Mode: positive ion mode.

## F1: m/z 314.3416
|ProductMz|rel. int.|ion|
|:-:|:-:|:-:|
|83.0861|37||
|85.1018|23||
|97.1016|43|C7H13+|
|296.3311|999|C20H42N+ loss of H2O|
|314.3413|682|precursor|
Interpretation: C20H44NO+; most likely C20H43NO as [M+H]+. No structure assigned. Estimated probability 0.94. It comes off at 13.1 min.
Structure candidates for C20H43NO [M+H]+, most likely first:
- 30% Paecilaminol, CCC(C)CC(C)CCCCCCCCCCC(O)C(C)N
- 8% 3-amino-2-methylnonadecan-4-ol, CCCCCCCCCCCCCCCC(O)C(N)C(C)C
- 62% not listed

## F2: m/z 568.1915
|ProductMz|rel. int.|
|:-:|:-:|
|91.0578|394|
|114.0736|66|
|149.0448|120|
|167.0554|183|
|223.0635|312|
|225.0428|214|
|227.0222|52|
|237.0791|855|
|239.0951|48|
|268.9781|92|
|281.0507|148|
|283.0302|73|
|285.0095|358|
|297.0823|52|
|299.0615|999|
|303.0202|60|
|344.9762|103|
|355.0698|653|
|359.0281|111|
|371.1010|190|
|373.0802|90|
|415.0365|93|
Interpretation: Unknown. It comes off at 11.6 min.

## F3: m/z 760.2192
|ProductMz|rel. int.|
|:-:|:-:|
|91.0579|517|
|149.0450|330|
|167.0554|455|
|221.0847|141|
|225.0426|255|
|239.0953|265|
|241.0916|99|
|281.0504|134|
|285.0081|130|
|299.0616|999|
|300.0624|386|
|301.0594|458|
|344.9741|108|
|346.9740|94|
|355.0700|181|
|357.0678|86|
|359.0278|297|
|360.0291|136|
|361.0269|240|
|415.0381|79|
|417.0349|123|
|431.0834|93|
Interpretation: No confident match or formula. It comes off at 12.8 min.

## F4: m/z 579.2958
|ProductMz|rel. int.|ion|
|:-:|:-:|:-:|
|95.0858|22||
|109.1016|19||
|127.1122|24||
|407.2224|139|C26H31O4+|
|421.2382|177|C27H33O4+|
|422.2459|132||
|435.2563|24||
|449.2734|22||
|463.2154|19||
|475.2088|49||
|476.2169|78||
|477.2282|94|C30H29N4O2+|
|489.2303|31||
|493.2581|22||
|504.2518|71||
|508.2821|56||
|521.2562|41|C32H33N4O3+ loss of C3H6O|
|536.2766|34||
|547.2718|54|C34H35N4O3+ loss of CH4O|
|564.2727|946|C34H36N4O4+•|
|579.2966|999|precursor|
Interpretation: C35H39N4O4+; most likely C35H38N4O4 as [M+H]+. No structure assigned. Estimated probability 0.94. It comes off at 12.2 min.
Structure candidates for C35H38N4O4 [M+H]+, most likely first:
- 13% CCC1=C(C)C2=NC1=CC1=C(C)C3=C(O)CC(=C4NC(=C(C)C5=NC(=C2)C(C(C)=O)=C5C)C(C)C4CCC(=O)OC)C3=N1
- 6% CCC(O)=C1C2=NC(=C1C)C=C1NC(=C3CC(=O)C4=C(C)C(=CC5=NC(=C2)C(C)=C5CC)N=C34)C(CCC(=O)OC)C1C
- 81% not listed

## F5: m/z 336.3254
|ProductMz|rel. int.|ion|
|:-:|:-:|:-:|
|81.0704|964|C6H9+|
|83.0861|496|C6H11+|
|91.0548|148|C7H7+|
|93.0703|231|C7H9+|
|95.0860|999|C7H11+|
|97.1016|427|C7H13+|
|105.0702|175|C8H9+|
|107.0858|189|C8H11+|
|109.1014|633|C8H13+|
|111.1172|173|C8H15+|
|119.0855|200|C9H11+|
|121.1013|378|C9H13+|
|123.1169|311|C9H15+|
|133.1012|237||
|135.1169|277|C10H15+|
|147.1169|212|C11H15+|
|149.1323|146|C11H17+|
|161.1326|189|C12H17+|
|175.1478|156|C13H19+|
|301.2889|353|C22H37+ loss of H2O + NH3|
|319.2993|655|C22H39O+ loss of NH3|
|336.3260|251|precursor|
Interpretation: Composition C22H42NO+; not identified further. Estimated probability 0.99. It comes off at 11.9 min.

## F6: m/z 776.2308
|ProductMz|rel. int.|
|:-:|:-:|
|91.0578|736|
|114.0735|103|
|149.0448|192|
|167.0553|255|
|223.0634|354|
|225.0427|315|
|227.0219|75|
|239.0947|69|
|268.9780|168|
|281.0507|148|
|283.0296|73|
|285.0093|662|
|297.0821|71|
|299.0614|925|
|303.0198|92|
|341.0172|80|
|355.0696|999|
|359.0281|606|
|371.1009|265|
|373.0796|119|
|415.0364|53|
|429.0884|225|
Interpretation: Unknown. It comes off at 12.7 min.

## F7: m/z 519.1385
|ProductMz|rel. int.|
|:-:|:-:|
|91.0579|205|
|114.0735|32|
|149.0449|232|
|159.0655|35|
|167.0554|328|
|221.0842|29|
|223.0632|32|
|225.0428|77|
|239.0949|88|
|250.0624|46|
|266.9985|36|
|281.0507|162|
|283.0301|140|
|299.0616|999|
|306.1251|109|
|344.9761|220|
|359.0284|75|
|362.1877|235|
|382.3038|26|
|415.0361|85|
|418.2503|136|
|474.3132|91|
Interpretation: Unassigned. It comes off at 11.2 min.

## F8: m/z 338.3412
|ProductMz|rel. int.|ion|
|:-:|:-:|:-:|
|81.0704|377|C6H9+|
|83.0861|521|C6H11+|
|85.1017|153|C6H13+|
|93.0703|216|C7H9+|
|95.0860|433|C7H11+|
|97.0651|158|C6H9O+|
|97.1016|565|C7H13+|
|100.0761|167|C5H10NO+|
|107.0859|230|C8H11+|
|109.1015|287|C8H13+|
|111.0808|198|C7H11O+|
|111.1170|287|C8H15+|
|114.0915|172|C6H12NO+|
|121.1012|263|C9H13+|
|123.1169|186|C9H15+|
|125.0962|145|C8H13O+|
|135.1169|310|C10H15+|
|149.1324|242|C11H17+|
|299.0609|386||
|303.3046|359|C22H39+ loss of H2O + NH3|
|321.3150|400|C22H41O+ loss of NH3|
|338.3416|999|precursor|
Interpretation: [M+H]+ of FA 22:1 amide, C22H43NO; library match, given at the level the spectrum supports. The chain is known only by its carbons and double bonds. It comes off at 11.5 min.

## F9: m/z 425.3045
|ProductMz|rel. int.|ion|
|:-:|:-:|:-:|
|81.0704|41|C6H9+|
|95.0861|43|C7H11+|
|109.1015|34|C8H13+|
|211.1117|62|C15H15O+|
|225.1271|33|C16H17O+|
|257.1171|75|C16H17O3+|
|267.1734|57||
|271.1323|46||
|281.1881|34||
|283.1700|40|C19H23O2+|
|295.1702|60|C20H23O2+|
|313.1797|120|C20H25O3+|
|323.2366|98||
|325.2526|39|C23H33O+|
|327.1956|130|C21H27O3+ loss of C7H14|
|337.2530|62|C24H33O+ loss of C4H8O2|
|339.2320|33|C23H31O2+ loss of C5H10O|
|351.2317|43|C24H31O2+ loss of C4H10O|
|369.2422|504|C24H33O3+ loss of C4H8|
|382.2497|51||
|383.2580|163|C25H35O3+ loss of C3H6|
|425.3042|999|precursor|
Interpretation: Composition C28H41O3+; not identified further. Estimated probability 0.98. It comes off at 11.8 min.

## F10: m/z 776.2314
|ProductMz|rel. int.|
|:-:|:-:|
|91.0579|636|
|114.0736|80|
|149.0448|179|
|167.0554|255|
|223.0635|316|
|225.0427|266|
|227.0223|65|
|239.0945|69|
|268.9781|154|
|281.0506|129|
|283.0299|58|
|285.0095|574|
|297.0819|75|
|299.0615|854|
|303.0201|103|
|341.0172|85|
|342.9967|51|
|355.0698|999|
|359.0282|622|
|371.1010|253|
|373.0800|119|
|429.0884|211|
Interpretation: Not annotated. It comes off at 12.8 min.

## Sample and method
Source given for the study: environmental samples
Instrument: Q Exactive
Preparation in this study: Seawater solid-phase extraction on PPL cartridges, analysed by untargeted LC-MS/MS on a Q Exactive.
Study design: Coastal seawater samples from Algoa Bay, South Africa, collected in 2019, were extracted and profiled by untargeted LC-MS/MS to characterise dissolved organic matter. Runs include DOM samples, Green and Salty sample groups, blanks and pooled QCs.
Extract: PPL solid-phase extraction
Material: coastal sea water DOM
Study: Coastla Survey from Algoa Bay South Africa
